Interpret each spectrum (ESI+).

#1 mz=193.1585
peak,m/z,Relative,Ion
1,55.0551,11.4,C4H7+ loss of C9H14O
2,67.0550,16.9,C5H7+ loss of C8H14O
3,69.0707,13.7,C5H9+ loss of C8H12O
4,79.0549,20.0,C6H7+ loss of C7H14O
5,81.0340,10.6,C5H5O+ loss of C8H16
6,81.0705,30.5,C6H9+ loss of C7H12O
7,83.0498,7.9,C5H7O+ loss of C8H14
8,91.0547,21.1,C7H7+ loss of C6H14O
9,93.0704,20.8,C7H9+ loss of C6H12O
10,95.0496,9.8,C6H7O+ loss of C7H14
11,95.0860,24.5,C7H11+ loss of C6H10O
12,103.0546,10.9,C8H7+ loss of C5H14O
13,105.0702,100.0,C8H9+ loss of C5H12O
14,107.0858,25.0,C8H11+ loss of C5H10O
15,109.0650,8.0,C7H9O+ loss of C6H12
16,109.1015,24.1,C8H13+ loss of C5H8O
17,115.0544,15.6,
18,118.0418,7.2,
19,119.0857,61.4,C9H11+ loss of C4H10O
20,121.1014,15.8,C9H13+ loss of C4H8O
21,133.0648,57.6,
22,133.1012,46.9,C10H13+ loss of C3H8O
23,135.1167,16.8,C10H15+ loss of C3H6O
24,137.0960,8.2,C9H13O+ loss of C4H8
25,147.1168,14.0,C11H15+ loss of C2H6O
26,161.0602,50.9,
27,175.1481,57.3,C13H19+ loss of H2O
28,193.1588,28.7,precursor
Assignment: The ion is C13H21O+. (p = 1.00). Collision energy 27.5.

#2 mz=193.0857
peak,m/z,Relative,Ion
1,55.0187,5.6,C3H3O+ loss of C8H10O2
2,67.0550,4.6,C5H7+ loss of C6H6O3
3,69.0342,5.2,C4H5O+ loss of C7H8O2
4,79.0548,16.2,C6H7+ loss of C5H6O3
5,81.0705,6.3,C6H9+ loss of C5H4O3
6,91.0546,13.8,C7H7+ loss of C4H6O3
7,93.0704,5.2,C7H9+ loss of C4H4O3
8,95.0495,6.7,C6H7O+ loss of C5H6O2
9,95.0859,6.6,C7H11+ loss of C4H2O3
10,103.0545,15.3,C8H7+ loss of C3H6O3
11,105.0701,100.0,C8H9+ loss of C3H4O3
12,107.0858,7.4,C8H11+ loss of C3H2O3
13,109.1013,4.5,C8H13+ loss of C3O3
14,115.0544,20.8,C9H7+ loss of C2H6O3
15,118.0414,10.9,C8H6O+•
16,119.0856,12.6,C9H11+ loss of C2H2O3
17,125.0234,13.2,C6H5O3+ loss of C5H8
18,131.0491,4.0,C9H7O+ loss of C2H6O2
19,133.0286,4.8,C8H5O2+ loss of C3H8O
20,133.0647,80.4,C9H9O+ loss of C2H4O2
21,133.1008,8.4,
22,135.1168,4.7,
23,137.0593,4.0,C8H9O2+ loss of C3H4O
24,137.0960,4.1,C9H13O+ loss of C2O2
25,143.0603,5.3,
26,161.0596,74.3,C10H9O2+ loss of CH4O
27,175.1482,9.3,
28,193.0853,15.5,precursor
Assignment: The ion is C11H13O3+. (p = 1.00). Collision energy 27.5.

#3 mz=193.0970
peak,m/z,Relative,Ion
1,56.9656,12.1,
2,79.0549,33.7,C6H7+ loss of C4H6N2O2
3,81.0342,10.6,C5H5O+ loss of C5H8N2O
4,91.0547,18.8,C7H7+ loss of C3H6N2O2
5,93.0704,11.0,C7H9+ loss of C3H4N2O2
6,94.0658,9.5,C6H8N+ loss of C4H5NO2
7,95.0496,36.8,C6H7O+ loss of C4H6N2O
8,103.0546,25.5,C8H7+ loss of C2H6N2O2
9,105.0702,100.0,C8H9+ loss of C2H4N2O2
10,107.0494,28.5,C7H7O+ loss of C3H6N2O
11,115.0545,19.7,C9H7+ loss of CH6N2O2
12,116.0496,18.3,C8H6N+ loss of C2H7NO2
13,118.0414,7.9,
14,119.0857,12.2,C9H11+ loss of CH2N2O2
15,120.0809,21.0,C8H10N+ loss of C2H3NO2
16,122.0604,11.7,C7H8NO+ loss of C3H5NO
17,130.0653,9.8,C9H8N+ loss of CH5NO2
18,131.0495,12.5,C9H7O+ loss of CH6N2O
19,132.0444,15.8,C8H6NO+ loss of C2H7NO
20,133.0648,71.6,C9H9O+ loss of CH4N2O
21,133.1012,14.3,
22,136.0390,13.4,C7H6NO2+ loss of C3H7N
23,142.0527,9.8,
24,148.0757,27.9,C9H10NO+ loss of CH3NO
25,157.0759,18.6,C10H9N2+ loss of 2 H2O
26,161.0597,73.6,
27,175.0869,46.8,C10H11N2O+ loss of H2O
28,175.1475,9.7,
Assignment: The ion is C10H13N2O2+. (p = 0.92). Collision energy 27.5.

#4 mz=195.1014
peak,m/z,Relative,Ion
1,55.0551,21.9,C4H7+ loss of C7H8O3
2,67.0186,5.4,C4H3O+ loss of C7H12O2
3,69.0342,19.8,C4H5O+ loss of C7H10O2
4,69.0706,19.9,C5H9+ loss of C6H6O3
5,79.0549,12.0,C6H7+ loss of C5H8O3
6,81.0705,8.5,C6H9+ loss of C5H6O3
7,83.0497,6.5,C5H7O+ loss of C6H8O2
8,91.0547,13.5,C7H7+ loss of C4H8O3
9,93.0704,17.9,C7H9+ loss of C4H6O3
10,95.0496,6.0,C6H7O+ loss of C5H8O2
11,95.0859,8.0,C7H11+ loss of C4H4O3
12,97.0288,6.3,C5H5O2+ loss of C6H10O
13,97.0653,8.1,C6H9O+ loss of C5H6O2
14,107.0495,8.1,C7H7O+ loss of C4H8O2
15,107.0859,11.3,C8H11+ loss of C3H4O3
16,111.0443,10.9,C6H7O2+ loss of C5H8O
17,112.0522,6.7,
18,117.0702,7.9,C9H9+ loss of C2H6O3
19,121.0650,8.0,C8H9O+ loss of C3H6O2
20,125.0234,81.2,C6H5O3+ loss of C5H10
21,125.0596,7.3,C7H9O2+ loss of C4H6O
22,135.0803,7.8,C9H11O+ loss of C2H4O2
23,140.0467,53.0,C7H8O3+•
24,141.0546,23.6,C7H9O3+ loss of C4H6
25,149.0961,7.8,C10H13O+ loss of CH2O2
26,153.0546,17.2,C8H9O3+ loss of C3H6
27,153.0908,16.5,C9H13O2+ loss of C2H2O
28,195.1015,100.0,precursor
Assignment: The ion is C11H15O3+. (p = 1.00). Collision energy 27.5.

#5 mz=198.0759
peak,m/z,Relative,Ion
1,55.0550,13.1,C4H7+ loss of C5H5NO4
2,57.0707,8.6,C4H9+ loss of C5H3NO4
3,69.0706,11.3,C5H9+ loss of C4H3NO4
4,70.0657,4.1,C4H8N+ loss of C5H4O4
5,74.0243,5.6,C2H4NO2+ loss of C7H8O2
6,79.0549,13.7,C6H7+ loss of C3H5NO4
7,80.0501,3.4,
8,81.0706,5.6,C6H9+ loss of C3H3NO4
9,83.0496,3.2,
10,83.0861,11.1,C6H11+ loss of C3HNO4
11,91.0545,3.4,
12,97.0651,3.0,
13,97.1018,5.8,
14,100.0757,3.2,
15,106.0654,15.8,C7H8N+ loss of C2H4O4
16,107.0494,44.7,C7H7O+ loss of C2H5NO3
17,107.0858,3.0,
18,111.0443,5.8,C6H7O2+ loss of C3H5NO2
19,118.0651,4.7,C8H8N+ loss of CH4O4
20,125.0597,3.0,
21,134.0601,24.8,C8H8NO+ loss of CH2O2 + H2O
22,135.0439,58.2,C8H7O2+ loss of CH5NO2
23,139.0389,13.5,C7H7O3+ loss of C2H5NO
24,152.0705,100.0,C8H10NO2+ loss of CH2O2
25,163.0387,3.9,
26,180.0649,10.3,C9H10NO3+ loss of H2O
27,181.0489,8.4,C9H9O4+ loss of NH3
28,198.0762,14.6,precursor
Assignment: C9H12NO4+; most likely C9H11NO4 as [M+H]+. No structure assigned. (p = 0.94). Collision energy 27.5.

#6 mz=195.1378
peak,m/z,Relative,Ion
1,55.0550,18.0,C4H7+ loss of C8H12O2
2,67.0550,57.9,C5H7+ loss of C7H12O2
3,69.0706,15.1,C5H9+ loss of C7H10O2
4,71.0498,6.6,C4H7O+ loss of C8H12O
5,79.0549,45.1,C6H7+ loss of C6H12O2
6,81.0341,22.2,C5H5O+ loss of C7H14O
7,81.0705,100.0,C6H9+ loss of C6H10O2
8,83.0497,23.6,C5H7O+ loss of C7H12O
9,83.0861,8.3,C6H11+ loss of C6H8O2
10,91.0547,29.8,C7H7+ loss of C5H12O2
11,93.0703,63.8,C7H9+ loss of C5H10O2
12,95.0496,11.9,C6H7O+ loss of C6H12O
13,95.0860,43.1,C7H11+ loss of C5H8O2
14,97.0652,13.4,C6H9O+ loss of C6H10O
15,105.0702,13.2,C8H9+ loss of C4H10O2
16,107.0494,7.1,C7H7O+ loss of C5H12O
17,107.0859,26.0,C8H11+ loss of C4H8O2
18,109.0652,7.6,C7H9O+ loss of C5H10O
19,117.0701,14.8,C9H9+ loss of C3H10O2
20,121.0650,8.4,C8H9O+ loss of C4H10O
21,121.1012,9.5,C9H13+ loss of C3H6O2
22,131.0856,14.4,C10H11+ loss of C2H8O2
23,133.1011,17.1,C10H13+ loss of C2H6O2
24,135.1168,27.7,C10H15+ loss of C2H4O2
25,149.1324,16.2,C11H17+ loss of CH2O2
26,159.1169,16.0,C12H15+ loss of 2 H2O
27,177.1273,13.2,C12H17O+ loss of H2O
28,195.1381,16.1,precursor
Assignment: The ion is C12H19O2+. (p = 1.00). Collision energy 27.5.

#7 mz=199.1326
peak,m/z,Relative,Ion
1,55.0550,24.5,C4H7+ loss of C7H12O3
2,57.0706,12.5,C4H9+ loss of C7H10O3
3,67.0549,3.4,
4,69.0706,4.3,C5H9+ loss of C6H10O3
5,74.0970,10.0,
6,79.0549,3.1,
7,81.0705,7.1,C6H9+ loss of C5H10O3
8,83.0496,9.6,C5H7O+ loss of C6H12O2
9,85.0652,6.2,C5H9O+ loss of C6H10O2
10,91.0546,3.4,
11,93.0703,9.0,C7H9+ loss of C4H10O3
12,95.0495,2.9,
13,95.0858,9.6,C7H11+ loss of C4H8O3
14,97.0651,5.1,C6H9O+ loss of C5H10O2
15,105.0700,4.6,C8H9+ loss of C3H10O3
16,107.0858,16.8,C8H11+ loss of C3H8O3
17,109.0650,4.4,C7H9O+ loss of C4H10O2
18,111.0443,100.0,C6H7O2+ loss of C5H12O
19,116.9720,9.7,
20,125.0598,28.1,C7H9O2+ loss of C4H10O
21,131.9954,2.9,
22,135.0805,12.7,C9H11O+ loss of C2H8O2
23,135.1166,16.2,C10H15+ loss of CH2O2 + H2O
24,145.1011,15.6,C11H13+ loss of 3 H2O
25,152.9693,3.6,
26,163.1116,16.1,C11H15O+ loss of 2 H2O
27,175.9853,8.8,
28,181.1221,21.3,C11H17O2+ loss of H2O
Assignment: The ion is C11H19O3+. (p = 1.00). Collision energy 27.5.

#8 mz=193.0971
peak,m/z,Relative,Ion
1,56.9645,2.0,
2,70.0648,7.9,C4H8N+ loss of C6H5NO2
3,81.0695,2.0,
4,91.0537,2.8,
5,95.0495,1.9,
6,103.0545,3.3,
7,105.0701,4.2,C8H9+ loss of C2H4N2O2
8,119.0858,2.1,
9,120.0809,2.7,
10,130.0651,12.5,C9H8N+ loss of CH5NO2
11,131.0490,2.2,
12,133.0283,2.5,
13,133.0648,2.5,
14,134.0603,4.0,C8H8NO+ loss of C2H5NO
15,136.0619,3.3,
16,137.0594,1.9,
17,147.0441,1.8,
18,148.0392,11.1,C8H6NO2+ loss of C2H7N
19,148.0756,11.3,C9H10NO+ loss of CH3NO
20,158.0598,16.9,C10H8NO+ loss of H2O + NH3
21,161.0593,2.0,
22,163.0586,3.8,
23,164.0670,4.8,
24,175.0872,2.3,
25,176.0705,100.0,C10H10NO2+ loss of NH3
26,177.0742,2.1,
27,178.0253,1.8,
28,193.0975,14.6,precursor
Assignment: C10H13N2O2+; most likely C10H12N2O2 as [M+H]+. No structure assigned. (p = 0.79). Collision energy 27.5.
Chance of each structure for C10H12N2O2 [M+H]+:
- 3-(2-aminoethyl)-5-hydroxy-1,3-dihydroindol-2-one, NCCC1C(=O)Nc2ccc(O)cc21, p=12%
- something else, p=88%

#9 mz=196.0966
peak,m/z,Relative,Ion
1,53.0394,38.9,C4H5+ loss of C6H9NO3
2,55.0549,4.5,C4H7+ loss of C6H7NO3
3,56.9655,2.0,
4,68.0502,25.7,C4H6N+ loss of C6H8O3
5,70.0658,44.5,C4H8N+ loss of C6H6O3
6,80.0498,2.0,
7,81.0341,66.4,C5H5O+ loss of C5H9NO2
8,83.0497,59.3,C5H7O+ loss of C5H7NO2
9,84.0810,2.9,C5H10N+ loss of C5H4O3
10,106.0654,34.0,C7H8N+ loss of C3H6O3
11,108.0811,6.1,C7H10N+ loss of C3H4O3
12,114.0552,55.8,C5H8NO2+ loss of C5H6O
13,116.0708,14.4,C5H10NO2+ loss of C5H4O
14,119.0183,2.9,
15,122.0964,3.9,C8H12N+ loss of C2H2O3
16,128.0226,2.3,
17,131.0187,2.8,
18,132.0806,2.5,
19,134.0961,3.9,C9H12N+ loss of CH2O3
20,150.0912,45.1,C9H12NO+ loss of CH2O2
21,150.9683,3.0,
22,151.0985,2.1,
23,152.0704,28.9,C8H10NO2+ loss of C2H4O
24,168.1017,5.1,C9H14NO2+ loss of CO
25,173.0294,3.0,
26,173.9846,2.1,
27,178.0859,7.3,C10H12NO2+ loss of H2O
28,196.0966,100.0,precursor
Assignment: C10H14NO3+; most likely C10H13NO3 as [M+H]+. No structure assigned. Likely class: Carboxylic acids and derivatives. (p = 0.77). Collision energy 27.5.
Chance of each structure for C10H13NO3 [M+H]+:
- 1-pent-4-ynoylpyrrolidine-2-carboxylic acid, C#CCCC(=O)N1CCCC1C(=O)O, p=39%
- something else, p=61%

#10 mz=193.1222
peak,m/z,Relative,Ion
1,55.0185,1.8,C3H3O+ loss of C9H14O
2,55.0551,2.5,C4H7+ loss of C8H10O2
3,67.0550,7.8,C5H7+ loss of C7H10O2
4,69.0704,1.7,C5H9+ loss of C7H8O2
5,79.0549,5.1,C6H7+ loss of C6H10O2
6,81.0341,9.6,C5H5O+ loss of C7H12O
7,81.0705,5.9,C6H9+ loss of C6H8O2
8,83.0495,2.2,C5H7O+ loss of C7H10O
9,91.0547,8.1,C7H7+ loss of C5H10O2
10,93.0704,4.2,C7H9+ loss of C5H8O2
11,95.0496,6.6,C6H7O+ loss of C6H10O
12,95.0860,5.5,C7H11+ loss of C5H6O2
13,105.0702,9.0,C8H9+ loss of C4H8O2
14,107.0858,2.9,C8H11+ loss of C4H6O2
15,109.0284,3.0,C6H5O2+ loss of C6H12
16,109.0651,3.1,C7H9O+ loss of C5H8O
17,109.1013,2.5,C8H13+ loss of C4H4O2
18,119.0857,5.6,C9H11+ loss of C3H6O2
19,123.0442,33.0,C7H7O2+ loss of C5H10
20,129.0700,1.8,C10H9+ loss of C2H8O2
21,133.0282,2.1,
22,133.0648,4.1,C9H9O+ loss of C3H8O
23,133.1012,5.8,C10H13+ loss of C2H4O2
24,137.0603,2.6,C8H9O2+ loss of C4H8
25,147.1168,3.4,C11H15+ loss of CH2O2
26,161.0598,3.0,
27,175.1116,1.8,C12H15O+ loss of H2O
28,193.1222,100.0,precursor
Assignment: C12H17O2+; most likely C12H16O2 as [M+H]+. No structure assigned. (p = 0.70). Collision energy 27.5.

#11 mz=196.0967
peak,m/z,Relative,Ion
1,51.0238,1.3,
2,53.0394,31.0,C4H5+ loss of C6H9NO3
3,55.0549,2.7,C4H7+ loss of C6H7NO3
4,67.0548,1.3,
5,68.0502,20.9,C4H6N+ loss of C6H8O3
6,70.0658,35.0,C4H8N+ loss of C6H6O3
7,75.9243,0.8,
8,80.0501,1.1,
9,81.0341,61.2,C5H5O+ loss of C5H9NO2
10,83.0497,49.0,C5H7O+ loss of C5H7NO2
11,106.0654,30.6,C7H8N+ loss of C3H6O3
12,107.0736,0.8,
13,108.0811,7.9,C7H10N+ loss of C3H4O3
14,114.0552,53.0,C5H8NO2+ loss of C5H6O
15,116.0708,14.6,C5H10NO2+ loss of C5H4O
16,122.0964,4.5,C8H12N+ loss of C2H2O3
17,123.0680,1.1,
18,132.0808,1.2,
19,134.0962,4.7,C9H12N+ loss of CH2O3
20,136.0755,1.3,
21,150.0913,47.9,C9H12NO+ loss of CH2O2
22,151.0974,1.1,
23,152.0705,26.0,C8H10NO2+ loss of C2H4O
24,165.0545,0.8,
25,168.1016,3.7,C9H14NO2+ loss of CO
26,178.0854,5.0,
27,196.0967,100.0,precursor
Assignment: C10H14NO3+; most likely C10H13NO3 as [M+H]+. No structure assigned. Likely class: Carboxylic acids and derivatives. (p = 0.77). Collision energy 27.5.
Chance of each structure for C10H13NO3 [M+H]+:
- 1-pent-4-ynoylpyrrolidine-2-carboxylic acid, C#CCCC(=O)N1CCCC1C(=O)O, p=39%
- something else, p=61%

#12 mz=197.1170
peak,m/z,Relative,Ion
1,55.0550,6.2,
2,67.0550,7.0,
3,70.9585,5.9,
4,79.0549,7.1,C6H7+ loss of C5H10O3
5,81.0704,10.4,C6H9+ loss of C5H8O3
6,91.0547,19.0,C7H7+ loss of C4H10O3
7,93.0704,23.7,C7H9+ loss of C4H8O3
8,95.0497,9.6,C6H7O+ loss of C5H10O2
9,95.0861,5.2,C7H11+ loss of C4H6O3
10,105.0702,32.6,C8H9+ loss of C3H8O3
11,107.0858,63.2,C8H11+ loss of C3H6O3
12,109.0650,7.5,C7H9O+ loss of C4H8O2
13,109.1016,7.8,C8H13+ loss of C3H4O3
14,111.9846,4.9,
15,119.0857,10.7,C9H11+ loss of C2H6O3
16,121.0650,5.7,C8H9O+ loss of C3H8O2
17,132.9583,7.3,
18,133.1012,68.9,C10H13+ loss of CH2O2 + H2O
19,135.1168,51.8,C10H15+ loss of CH2O3
20,137.0598,4.3,C8H9O2+ loss of C3H8O
21,137.0960,5.2,C9H13O+ loss of C2H4O2
22,150.9688,17.8,
23,151.1118,5.3,C10H15O+ loss of CH2O2
24,155.9737,5.2,
25,161.0961,32.0,C11H13O+ loss of 2 H2O
26,173.9848,13.2,
27,179.1066,100.0,C11H15O2+ loss of H2O
28,197.1171,64.2,precursor
Assignment: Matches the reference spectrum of Loliolide. Formula C11H16O3, ion [M+H]+, structure CC1(C)CC(O)CC2(C)OC(=O)C=C12. Belongs to Benzofurans. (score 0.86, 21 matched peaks). Collision energy 27.5.

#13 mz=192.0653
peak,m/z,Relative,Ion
1,91.0547,1.0,
2,118.0653,1.3,
3,128.0494,5.2,C9H6N+ loss of CH2O2 + H2O
4,132.0444,4.0,C8H6NO+ loss of C2H4O2
5,146.0599,100.0,C9H8NO+ loss of CH2O2
6,147.0633,2.2,
7,160.0505,4.6,
8,174.0550,4.0,C10H8NO2+ loss of H2O
9,192.0624,1.0,
Assignment: C10H10NO3+; most likely C10H9NO3 as [M+H]+. No structure assigned. (p = 0.99). Collision energy 27.5.
Chance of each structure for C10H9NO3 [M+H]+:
- (2-oxo-2,3-dihydro-1H-indol-3-yl)acetic acid, O=C(O)CC1C(O)=Nc2ccccc21, p=22%
- 3-oxo-2,4-dihydro-1H-quinoline-2-carboxylic acid, O=C(O)C1Nc2ccccc2CC1=O, p=6%
- 2-oxo-1,2,3,4-tetrahydroquinoline-4-carboxylic acid, O=C(O)C1CC(O)=Nc2ccccc21, p=3%
- 5-hydroxyindole-3-acetic acid, O=C(O)Cc1c[nH]c2ccc(O)cc12, p=3%
- something else, p=66%

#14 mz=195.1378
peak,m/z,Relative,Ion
1,55.0550,23.0,C4H7+ loss of C8H12O2
2,67.0549,70.2,C5H7+ loss of C7H12O2
3,69.0706,24.3,C5H9+ loss of C7H10O2
4,71.0498,8.7,C4H7O+ loss of C8H12O
5,79.0548,45.6,C6H7+ loss of C6H12O2
6,81.0340,29.6,C5H5O+ loss of C7H14O
7,81.0705,100.0,C6H9+ loss of C6H10O2
8,83.0497,17.5,C5H7O+ loss of C7H12O
9,83.0860,12.0,C6H11+ loss of C6H8O2
10,91.0547,40.0,C7H7+ loss of C5H12O2
11,93.0703,67.7,C7H9+ loss of C5H10O2
12,95.0496,11.4,C6H7O+ loss of C6H12O
13,95.0859,40.4,C7H11+ loss of C5H8O2
14,97.0652,16.6,C6H9O+ loss of C6H10O
15,105.0701,12.7,C8H9+ loss of C4H10O2
16,107.0859,31.4,C8H11+ loss of C4H8O2
17,117.0701,14.1,C9H9+ loss of C3H10O2
18,121.0649,9.7,C8H9O+ loss of C4H10O
19,121.1013,18.5,C9H13+ loss of C3H6O2
20,131.0856,14.8,C10H11+ loss of C2H8O2
21,133.1011,21.5,C10H13+ loss of C2H6O2
22,135.1168,29.8,C10H15+ loss of C2H4O2
23,149.1324,17.6,C11H17+ loss of CH2O2
24,159.1169,17.1,C12H15+ loss of 2 H2O
25,177.0545,6.7,
26,177.1274,13.9,C12H17O+ loss of H2O
27,177.1636,10.6,
28,195.1379,18.8,precursor
Assignment: The ion is C12H19O2+. (p = 1.00). Collision energy 27.5.

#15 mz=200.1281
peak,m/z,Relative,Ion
1,56.0503,1.6,
2,56.9656,6.9,
3,69.0706,1.5,
4,70.0659,18.6,C4H8N+ loss of C6H10O3
5,72.0815,2.9,
6,84.0450,4.6,C4H6NO+ loss of C6H12O2
7,84.0814,5.2,C5H10N+ loss of C5H8O3
8,86.0970,2.9,
9,98.9757,11.0,
10,100.0761,43.7,C5H10NO+ loss of C5H8O2
11,101.0085,1.5,
12,116.9861,11.8,
13,119.0191,8.8,
14,126.0915,1.5,
15,128.0707,100.0,C6H10NO2+ loss of C4H8O
16,129.0742,1.5,
17,129.1020,1.8,
18,131.0189,3.2,
19,134.9964,11.0,
20,137.0295,5.2,
21,149.0296,2.4,
22,153.0069,1.9,
23,154.0345,1.5,
24,154.0862,3.8,
25,154.1224,2.5,
26,158.0125,1.7,
27,172.0453,1.9,
28,200.1275,4.6,precursor
Assignment: C10H18NO3+; most likely C10H17NO3 as [M+H]+. No structure assigned. Likely class: Carboxylic acids and derivatives. (p = 0.96). Collision energy 27.5.

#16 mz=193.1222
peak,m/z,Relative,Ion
1,55.0551,18.7,C4H7+ loss of C8H10O2
2,67.0550,77.7,C5H7+ loss of C7H10O2
3,69.0706,21.2,C5H9+ loss of C7H8O2
4,79.0549,58.8,C6H7+ loss of C6H10O2
5,81.0341,10.4,C5H5O+ loss of C7H12O
6,81.0705,95.0,C6H9+ loss of C6H8O2
7,83.0498,16.9,C5H7O+ loss of C7H10O
8,91.0547,100.0,C7H7+ loss of C5H10O2
9,93.0703,51.7,C7H9+ loss of C5H8O2
10,95.0496,20.9,C6H7O+ loss of C6H10O
11,95.0860,52.0,C7H11+ loss of C5H6O2
12,97.0653,21.7,C6H9O+ loss of C6H8O
13,105.0702,77.9,C8H9+ loss of C4H8O2
14,107.0858,21.2,C8H11+ loss of C4H6O2
15,109.0651,22.5,C7H9O+ loss of C5H8O
16,109.1014,10.4,C8H13+ loss of C4H4O2
17,119.0857,60.2,C9H11+ loss of C3H6O2
18,121.1013,13.3,C9H13+ loss of C3H4O2
19,129.0700,20.2,C10H9+ loss of C2H8O2
20,131.0855,19.1,C10H11+ loss of C2H6O2
21,133.0649,10.2,C9H9O+ loss of C3H8O
22,133.1012,70.5,C10H13+ loss of C2H4O2
23,147.1167,74.6,C11H15+ loss of CH2O2
24,149.0961,13.9,C10H13O+ loss of C2H4O
25,157.1012,34.3,C12H13+ loss of 2 H2O
26,165.1273,11.0,C11H17O+ loss of CO
27,175.1117,54.4,C12H15O+ loss of H2O
28,193.1222,81.9,precursor
Assignment: The ion is C12H17O2+. (p = 1.00). Collision energy 27.5.

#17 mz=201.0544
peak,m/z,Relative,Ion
1,70.0657,2.2,
2,78.0471,2.0,
3,84.0813,2.1,
4,86.0968,2.4,
5,91.0547,9.1,
6,102.0467,11.8,C8H6+•
7,115.0544,27.2,C9H7+ loss of C3H2O3
8,117.0700,11.8,C9H9+ loss of C3O3
9,118.9673,2.2,
10,127.0391,3.7,
11,128.0620,3.1,
12,130.0413,16.8,C9H6O+•
13,131.0855,3.4,
14,137.0596,2.3,
15,141.0701,2.5,
16,143.0491,5.9,C10H7O+ loss of C2H2O2
17,143.0853,5.2,
18,145.0647,34.2,C10H9O+ loss of C2O2
19,145.1011,4.1,
20,158.0361,50.6,C10H6O2+•
21,159.0916,3.3,
22,159.1166,3.7,
23,162.0310,13.3,C9H6O3+•
24,173.0596,69.2,C11H9O2+ loss of CO
25,173.1326,1.9,
26,186.0309,13.7,C11H6O3+•
27,191.0701,3.2,
28,201.0544,100.0,precursor
Assignment: The ion is C12H9O3+. (p = 1.00). Collision energy 27.5.

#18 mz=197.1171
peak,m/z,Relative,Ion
1,55.0550,5.2,
2,67.0550,7.1,
3,70.9586,5.7,
4,79.0549,7.4,C6H7+ loss of C5H10O3
5,81.0704,8.2,C6H9+ loss of C5H8O3
6,91.0547,21.5,C7H7+ loss of C4H10O3
7,93.0703,27.2,C7H9+ loss of C4H8O3
8,95.0496,9.9,C6H7O+ loss of C5H10O2
9,95.0860,4.2,C7H11+ loss of C4H6O3
10,105.0702,31.6,C8H9+ loss of C3H8O3
11,107.0858,65.6,C8H11+ loss of C3H6O3
12,109.0651,6.9,C7H9O+ loss of C4H8O2
13,109.1014,7.3,C8H13+ loss of C3H4O3
14,111.9845,4.5,
15,119.0857,8.6,C9H11+ loss of C2H6O3
16,121.0650,6.2,C8H9O+ loss of C3H8O2
17,132.9582,7.3,
18,133.1011,66.2,C10H13+ loss of CH2O2 + H2O
19,135.1168,53.5,C10H15+ loss of CH2O3
20,137.0597,6.6,C8H9O2+ loss of C3H8O
21,137.0962,5.2,C9H13O+ loss of C2H4O2
22,150.9688,14.9,
23,151.1116,6.4,C10H15O+ loss of CH2O2
24,155.9738,5.7,
25,161.0961,31.9,C11H13O+ loss of 2 H2O
26,173.9847,11.5,
27,179.1065,100.0,C11H15O2+ loss of H2O
28,197.1171,55.1,precursor
Assignment: [M+H]+ of Loliolide (C11H16O3); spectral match. CC1(C)CC(O)CC2(C)OC(=O)C=C12. Class: Benzofurans. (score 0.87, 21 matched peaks). Collision energy 27.5.

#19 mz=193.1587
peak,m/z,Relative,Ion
1,67.0550,18.4,C5H7+ loss of C8H14O
2,69.0706,16.9,C5H9+ loss of C8H12O
3,71.0499,14.7,C4H7O+ loss of C9H14
4,79.0549,26.4,C6H7+ loss of C7H14O
5,81.0341,23.4,C5H5O+ loss of C8H16
6,81.0705,23.7,C6H9+ loss of C7H12O
7,91.0548,32.4,C7H7+ loss of C6H14O
8,93.0704,23.9,C7H9+ loss of C6H12O
9,95.0496,19.9,C6H7O+ loss of C7H14
10,95.0860,26.6,C7H11+ loss of C6H10O
11,105.0702,100.0,C8H9+ loss of C5H12O
12,107.0858,62.9,C8H11+ loss of C5H10O
13,109.0651,24.6,C7H9O+ loss of C6H12
14,109.1013,19.1,C8H13+ loss of C5H8O
15,115.0545,15.8,
16,119.0857,38.2,C9H11+ loss of C4H10O
17,121.1013,21.6,C9H13+ loss of C4H8O
18,123.0805,18.7,C8H11O+ loss of C5H10
19,123.1171,14.5,C9H15+ loss of C4H6O
20,133.0648,68.0,
21,133.1012,47.5,C10H13+ loss of C3H8O
22,135.1168,30.5,C10H15+ loss of C3H6O
23,137.0961,15.0,C9H13O+ loss of C4H8
24,147.1167,18.8,C11H15+ loss of C2H6O
25,161.0597,58.6,
26,175.1120,13.3,
27,175.1482,32.5,C13H19+ loss of H2O
28,193.1591,46.9,precursor
Assignment: The ion is C13H21O+. (p = 1.00). Collision energy 27.5.

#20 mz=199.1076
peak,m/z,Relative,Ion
1,55.0550,2.2,
2,56.0503,1.7,
3,56.9654,2.0,
4,67.0548,1.6,
5,70.0659,5.4,C4H8N+ loss of C5H7NO3
6,72.0814,2.5,C4H10N+ loss of C5H5NO3
7,74.0242,2.4,
8,74.0970,2.3,
9,84.0450,3.2,C4H6NO+ loss of C5H9NO2
10,84.0814,3.5,C5H10N+ loss of C4H5NO3
11,85.0289,1.8,
12,86.0969,1.7,
13,94.0655,3.1,C6H8N+ loss of C3H7NO3
14,98.9757,3.1,
15,108.0811,4.5,C7H10N+ loss of C2H5NO3
16,109.0763,2.0,
17,110.0715,2.7,
18,111.0441,2.4,
19,116.9859,2.1,
20,118.0651,3.3,C8H8N+ loss of CH7NO3
21,119.0187,1.7,
22,135.0917,37.0,C8H11N2+ loss of CH2O2 + H2O
23,136.0471,2.1,
24,136.0756,7.4,C8H10NO+ loss of CH5NO2
25,153.0757,3.3,
26,153.1022,60.5,C8H13N2O+ loss of CH2O2
27,181.0970,2.6,C9H13N2O2+ loss of H2O
28,199.1077,100.0,precursor
Assignment: C9H15N2O3+; most likely C9H14N2O3 as [M+H]+. No structure assigned. Likely class: Carboxylic acids and derivatives. (p = 0.84). Collision energy 27.5.

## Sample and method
Species named by the depositors: Passiflora edulis
Instrument: Q Exactive
Title: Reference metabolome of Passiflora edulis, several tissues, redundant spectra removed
